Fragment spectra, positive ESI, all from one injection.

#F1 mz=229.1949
moderate (5-20%): 95.0855 [C7H11+], 119.0856 [C9H11+], 121.1011 [C9H13+], 133.1011 [C10H13+ (loss of C7H12)], 135.1167 [C10H15+ (loss of C7H10)], 147.1168 [C11H15+ (loss of C6H10)], 159.1169 [C12H15+ (loss of C5H10)], 173.1325 [C13H17+ (loss of C4H8)], 187.1481 [C14H19+ (loss of C3H6)] | major (>20%): 229.1952 [C17H25+ (precursor)]
Interpretation: Composition C17H25+; not identified further. Observed at 275 s.

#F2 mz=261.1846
moderate (5-20%): 95.0855 [C7H11+], 107.0855 [C8H11+], 161.1325 [C12H17+], 201.1636 [C15H21+ (loss of C2H4O2)], 243.1746 [C17H23O+ (loss of H2O)] | major (>20%): 119.0855 [C9H11+], 133.1011 [C10H13+], 147.1167 [C11H15+], 225.1641 [C17H21+ (loss of 2 H2O)], 261.1850 [C17H25O2+ (precursor)]
Interpretation: Composition C17H25O2+; not identified further. Observed at 276 s.

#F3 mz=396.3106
minor (<5%): 123.1168 [C9H15+], 140.1433 [C9H18N+], 149.1326 [C11H17+] | moderate (5-20%): 67.0546 [C5H7+], 81.0700 [C6H9+], 93.0699 [C7H9+], 95.0855 [C7H11+], 121.1011 [C9H13+], 135.1167 [C10H15+] | major (>20%): 236.2373 [C16H30N+]
Interpretation: Composition C23H42NO4+; not identified further. Class: Fatty Acyls. Observed at 280 s.

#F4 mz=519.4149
moderate (5-20%): 86.0964 [C5H12N+], 128.1069 [C7H14NO+], 227.1778, 321.2595, 339.2666, 501.3330, 519.4123 [C31H55N2O4+ (precursor)] | major (>20%): 145.1335 [C7H17N2O+], 483.3946 [C31H51N2O2+ (loss of 2 H2O)], 501.4041 [C31H53N2O3+ (loss of H2O)]
Interpretation: Ion C31H55N2O4+, likely [M+H]+ of C31H54N2O4; structure open. Observed at 272 s.
Candidates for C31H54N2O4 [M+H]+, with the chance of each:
  CC(=O)NCCCCCNC(=O)CCC(C)C1CCC2C3CCC4CC(O)CCC4(C)C3CC(O)C12C (in silico) (0.20)
  CC(=O)NCCCCCNC(=O)CCC(C)C1CCC2C3CC(O)C4CC(O)CCC4(C)C3CCC12C (in silico) (0.04)
  something else (0.76)

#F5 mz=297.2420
major (>20%): 67.0546 [C5H7+], 69.0701 [C5H9+], 81.0700 [C6H9+], 95.0855 [C7H11+], 97.1013 [C7H13+], 109.1012 [C8H13+], 121.1009 [C9H13+], 125.0958 [C8H13O+], 261.2208 [C18H29O+ (loss of 2 H2O)], 279.2322 [C18H31O2+ (loss of H2O)]
Interpretation: Composition C18H33O3+; not identified further. Observed at 286 s.

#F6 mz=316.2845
moderate (5-20%): 88.0760 [C4H10NO+], 95.0856 [C7H11+], 280.2643 [C18H34NO+ (loss of 2 H2O)], 298.2754 [C18H36NO2+ (loss of H2O)], 311.1533 | major (>20%): 60.0448 [C2H6NO+], 87.0441 [C4H7O2+], 256.2630 [C16H34NO+ (loss of C2H4O2)], 293.1430, 316.2849 [C18H38NO3+ (precursor)]
Interpretation: Ion C18H38NO3+, likely [M+H]+ of C18H37NO3; structure open. Observed at 273 s.
Candidates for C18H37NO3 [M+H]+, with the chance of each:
  2-[dodecyl(2-hydroxyethyl)amino]ethyl acetate, CCCCCCCCCCCCN(CCO)CCOC(C)=O (0.22)
  something else (0.78)

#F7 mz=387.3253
major (>20%): 81.0700 [C6H9+], 95.0855 [C7H11+], 109.1011 [C8H13+], 121.1011 [C9H13+], 129.0911 [C7H13O2+], 135.1167 [C10H15+], 149.1324 [C11H17+], 351.3045, 369.3165 [C26H41O+ (loss of H2O)], 387.3255 [C26H43O2+ (precursor)]
Interpretation: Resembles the [M+H-H2O]+ spectrum of 24(S)-hydroxycholesterol (CC(C)C(O)CCC(C)C1CCC2C3CC=C4CC(O)CCC4(C)C3CCC12C, m/z 385.3465); the precursor differs by +O -CH2. Ion formula C26H43O2+. The link is tentative. Observed at 286 s.

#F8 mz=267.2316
major (>20%): 67.0546 [C5H7+], 71.0494, 81.0700 [C6H9+], 83.0856 [C6H11+], 95.0855 [C7H11+], 109.1012 [C8H13+], 121.1012 [C9H13+], 135.1168 [C10H15+], 149.1325 [C11H17+], 267.2319 [C17H31O2+ (precursor)]
Interpretation: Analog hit: FA 20:2 | [M+H]+ | delta -42.0470 | -C3H6. That gives C17H30O2 ([M+H]+). Reads as C3H6 fewer (shorter chain). The formula is firmer than the structure. Observed at 284 s.

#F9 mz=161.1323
minor (<5%): 81.0700 [C6H9+ (loss of C6H8)], 117.0699 [C9H9+ (loss of C3H8)], 137.9677 | moderate (5-20%): 57.0704 [C4H9+], 91.0543 [C7H7+ (loss of C5H10)], 119.9570, 133.1011 [C10H13+ (loss of C2H4)] | major (>20%): 105.0699 [C8H9+ (loss of C4H8)], 119.0855 [C9H11+ (loss of C3H6)], 161.1325 [C12H17+ (precursor)]
Interpretation: Composition C12H17+; not identified further. Observed at 289 s.

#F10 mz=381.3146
moderate (5-20%): 81.0702 [C6H9+], 95.0856 [C7H11+], 107.0855 [C8H11+], 109.1013 [C8H13+], 159.1169 [C12H15+], 169.1010 [C13H13+], 211.1483 [C16H19+], 251.1799 [C19H23+], 363.3046 [C27H39+ (loss of H2O)] | major (>20%): 381.3160 [C27H41O+ (precursor)]
Interpretation: Composition C27H41O+; not identified further. Observed at 281 s.

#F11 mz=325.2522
moderate (5-20%): 159.1168 [C12H15+], 161.1325 [C12H17+], 165.1273 [C11H17O+], 199.1480 [C15H19+], 213.1637 [C16H21+], 215.1794 [C16H23+] | major (>20%): 145.1011 [C11H13+], 147.1167 [C11H15+], 307.2419 [C23H31+ (loss of H2O)], 325.2526 [C23H33O+ (precursor)]
Interpretation: Composition C23H33O+; not identified further. Observed at 283 s.

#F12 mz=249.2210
moderate (5-20%): 93.0699 [C7H9+], 107.0855 [C8H11+] | major (>20%): 67.0546 [C5H7+], 81.0700 [C6H9+], 95.0855 [C7H11+], 109.1012 [C8H13+], 121.1011 [C9H13+], 135.1167 [C10H15+], 149.1325 [C11H17+], 249.2213 [C17H29O+ (precursor)]
Interpretation: Composition C17H29O+; not identified further. Observed at 284 s.

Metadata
Source: Homo sapiens
MS platform: Q Exactive
Sample: material: feces; treatment: Rox diet; time: 14 days before diet; clinical group: rheumatoid arthritis
Project: Pilot Data - Human Rheumatoid arthritis
Keywords: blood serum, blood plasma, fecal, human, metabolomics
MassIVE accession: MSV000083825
